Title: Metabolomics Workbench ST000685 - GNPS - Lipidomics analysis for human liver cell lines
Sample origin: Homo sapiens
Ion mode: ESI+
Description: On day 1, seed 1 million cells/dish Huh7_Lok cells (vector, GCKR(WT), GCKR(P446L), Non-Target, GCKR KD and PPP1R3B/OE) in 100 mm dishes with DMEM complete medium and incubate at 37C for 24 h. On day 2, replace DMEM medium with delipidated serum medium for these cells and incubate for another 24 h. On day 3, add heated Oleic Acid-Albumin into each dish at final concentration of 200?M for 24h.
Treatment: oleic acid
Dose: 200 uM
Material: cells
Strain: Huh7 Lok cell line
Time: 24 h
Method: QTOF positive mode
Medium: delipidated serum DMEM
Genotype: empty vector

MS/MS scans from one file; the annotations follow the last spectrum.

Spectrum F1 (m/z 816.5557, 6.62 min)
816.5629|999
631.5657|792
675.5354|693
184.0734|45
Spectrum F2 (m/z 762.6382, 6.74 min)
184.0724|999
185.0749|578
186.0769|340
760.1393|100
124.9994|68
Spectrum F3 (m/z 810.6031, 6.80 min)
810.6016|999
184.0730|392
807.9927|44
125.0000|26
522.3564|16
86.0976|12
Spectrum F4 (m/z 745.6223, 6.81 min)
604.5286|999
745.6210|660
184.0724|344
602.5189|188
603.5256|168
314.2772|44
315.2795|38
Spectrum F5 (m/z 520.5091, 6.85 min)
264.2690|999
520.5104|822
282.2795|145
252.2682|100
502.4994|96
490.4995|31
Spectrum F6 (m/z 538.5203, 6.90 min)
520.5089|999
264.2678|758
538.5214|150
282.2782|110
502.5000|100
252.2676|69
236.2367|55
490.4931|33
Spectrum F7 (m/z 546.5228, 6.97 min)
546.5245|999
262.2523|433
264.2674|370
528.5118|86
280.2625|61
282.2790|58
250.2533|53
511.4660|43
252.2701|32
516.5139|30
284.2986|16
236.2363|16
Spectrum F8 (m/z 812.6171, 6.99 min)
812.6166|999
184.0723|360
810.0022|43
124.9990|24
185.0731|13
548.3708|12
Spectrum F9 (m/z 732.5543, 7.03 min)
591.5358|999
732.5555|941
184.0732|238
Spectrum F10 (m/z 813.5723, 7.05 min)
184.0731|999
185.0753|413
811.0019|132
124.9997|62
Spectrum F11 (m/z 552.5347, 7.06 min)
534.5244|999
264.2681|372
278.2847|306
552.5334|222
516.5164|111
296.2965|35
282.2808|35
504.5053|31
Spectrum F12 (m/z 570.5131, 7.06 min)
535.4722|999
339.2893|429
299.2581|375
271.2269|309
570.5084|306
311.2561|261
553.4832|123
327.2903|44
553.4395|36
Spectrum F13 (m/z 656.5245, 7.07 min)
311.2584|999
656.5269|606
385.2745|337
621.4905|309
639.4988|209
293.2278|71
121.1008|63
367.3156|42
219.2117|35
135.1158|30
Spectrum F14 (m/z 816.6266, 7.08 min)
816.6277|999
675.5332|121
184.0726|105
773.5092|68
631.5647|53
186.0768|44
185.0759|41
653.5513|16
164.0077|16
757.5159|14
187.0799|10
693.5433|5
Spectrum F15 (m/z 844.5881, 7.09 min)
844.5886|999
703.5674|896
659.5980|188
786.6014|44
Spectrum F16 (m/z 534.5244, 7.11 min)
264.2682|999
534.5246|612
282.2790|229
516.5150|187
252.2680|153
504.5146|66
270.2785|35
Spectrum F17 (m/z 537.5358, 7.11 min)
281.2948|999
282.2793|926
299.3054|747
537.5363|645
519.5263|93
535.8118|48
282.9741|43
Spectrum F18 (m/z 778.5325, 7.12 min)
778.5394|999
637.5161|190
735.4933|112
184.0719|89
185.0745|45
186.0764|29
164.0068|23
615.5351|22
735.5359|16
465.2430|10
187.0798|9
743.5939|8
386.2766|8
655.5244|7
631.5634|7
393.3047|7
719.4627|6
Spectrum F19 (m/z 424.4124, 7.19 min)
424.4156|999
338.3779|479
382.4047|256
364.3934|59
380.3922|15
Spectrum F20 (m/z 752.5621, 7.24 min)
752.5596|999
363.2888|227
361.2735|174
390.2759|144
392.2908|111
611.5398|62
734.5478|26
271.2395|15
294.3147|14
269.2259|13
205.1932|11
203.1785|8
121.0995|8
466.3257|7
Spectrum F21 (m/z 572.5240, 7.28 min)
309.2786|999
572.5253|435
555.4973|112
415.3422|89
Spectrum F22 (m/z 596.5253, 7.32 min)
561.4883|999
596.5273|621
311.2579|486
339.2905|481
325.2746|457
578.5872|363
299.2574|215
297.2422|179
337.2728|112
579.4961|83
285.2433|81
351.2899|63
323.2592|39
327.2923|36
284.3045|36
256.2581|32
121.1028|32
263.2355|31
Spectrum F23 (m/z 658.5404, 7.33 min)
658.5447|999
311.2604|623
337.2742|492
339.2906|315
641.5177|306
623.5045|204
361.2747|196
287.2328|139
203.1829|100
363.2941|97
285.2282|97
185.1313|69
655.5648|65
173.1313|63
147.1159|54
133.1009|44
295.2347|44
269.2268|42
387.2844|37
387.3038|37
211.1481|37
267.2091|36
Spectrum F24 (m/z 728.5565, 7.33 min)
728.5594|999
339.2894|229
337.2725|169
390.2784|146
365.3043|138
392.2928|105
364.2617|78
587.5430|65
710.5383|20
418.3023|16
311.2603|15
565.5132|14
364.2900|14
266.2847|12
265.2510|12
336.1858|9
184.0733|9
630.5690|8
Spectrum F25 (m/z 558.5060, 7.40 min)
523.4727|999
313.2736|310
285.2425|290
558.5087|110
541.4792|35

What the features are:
F1 (816.5557): Formula only (level 4): ion C47H79NO8P+; adduct uncertain.
F2 (762.6382): [M+H]+ of PC O-35:0, C43H88NO7P (rule-based lipid annotation). Sum composition; the individual chains are not resolved.
F3 (810.6031): phosphatidylcholine; PC 38:4; C46H84NO8P; [M+H]+. Sum composition; the individual chains are not resolved.
F4 (745.6223): Ion C42H86N2O6P+, likely [M+H]+ of C42H85N2O6P; structure open. Class: Sphingolipids.
F5 (520.5091): The ion is C34H66NO2+. Class: Sphingolipids.
F6 (538.5203): Head-group and chain ions give ceramide: Cer 18:1;O2/16:0, C34H67NO3, [M+H]+.
F7 (546.5228): ceramide; Cer 36:2;O2; C36H69NO3; [M+H-H2O]+.
F8 (812.6171): phosphatidylcholine; PC 38:3; C46H86NO8P; [M+H]+. Sum composition; the individual chains are not resolved.
F9 (732.5543): The ion is C40H79NO8P+. Class: Glycerophospholipids.
F10 (813.5723): Unknown.
F11 (552.5347): ceramide; Cer 35:1;O2; C35H69NO3; [M+H]+.
F12 (570.5131): DG 31:1, C34H64O5, [M+NH4]+; diacylglycerol by its class-specific fragments.
F13 (656.5245): Lipid: DG 16:1_22:6 (C41H66O5, [M+NH4]+). Double-bond positions are not determined.
F14 (816.6266): The ion is C47H88NNaO6P+. Another ion of the same compound would help confirm this.
F15 (844.5881): Level 3: PE 44:8 | C49H82NO8P | [M+H]+. Sum composition; the individual chains are not resolved.
F16 (534.5244): The ion is C35H68NO2+. Class: Sphingolipids.
F17 (537.5358): Ion C34H69N2O2+, likely [M+H]+ of C34H68N2O2; structure open. Class: Fatty Acyls.
Possible structures for C34H68N2O2 [M+H]+ (probability): N-[2-(hexadecanoylamino)ethyl]hexadecanamide, CCCCCCCCCCCCCCCC(=O)NCCNC(=O)CCCCCCCCCCCCCCC, p=0.61 | 2-hexyl-N-[2-(2-hexyldecanoylamino)ethyl]decanamide, CCCCCCCCC(CCCCCC)C(=O)NCCNC(=O)C(CCCCCC)CCCCCCCC, p=0.04 | none of these, p=0.35
F18 (778.5325): The ion is C42H78NNaO8P+. Class: Glycerophospholipids.
F19 (424.4124): The ion is C27H54NO2+.
F20 (752.5621): Ion C43H79NO7P+, likely [M+H]+ of C43H78NO7P; structure open. Class: Glycerophospholipids.
F21 (572.5240): Ion C34H70NO5+, likely [M+NH4]+ of C34H66O5; structure open. Class: Fatty Acyls.
Possible structures for C34H66O5 [M+NH4]+ (probability): CCCCCCCCC=CCCCCCCCC(=O)OCCOCCOCCOCCCCCCCCCC (in silico), p=0.20 | none of these, p=0.80
F22 (596.5253): Fragments are those of a diacylglycerol. Mass fits DG 33:2, C36H66O5, as [M+NH4]+.
F23 (658.5404): The ion is C41H72NO5+. Class: Glycerolipids.
F24 (728.5565): Ion C41H79NO7P+, likely [M+H]+ of C41H78NO7P; structure open. Class: Glycerophospholipids.
F25 (558.5060): Best ion formula, uncertain: C33H68NO5+.
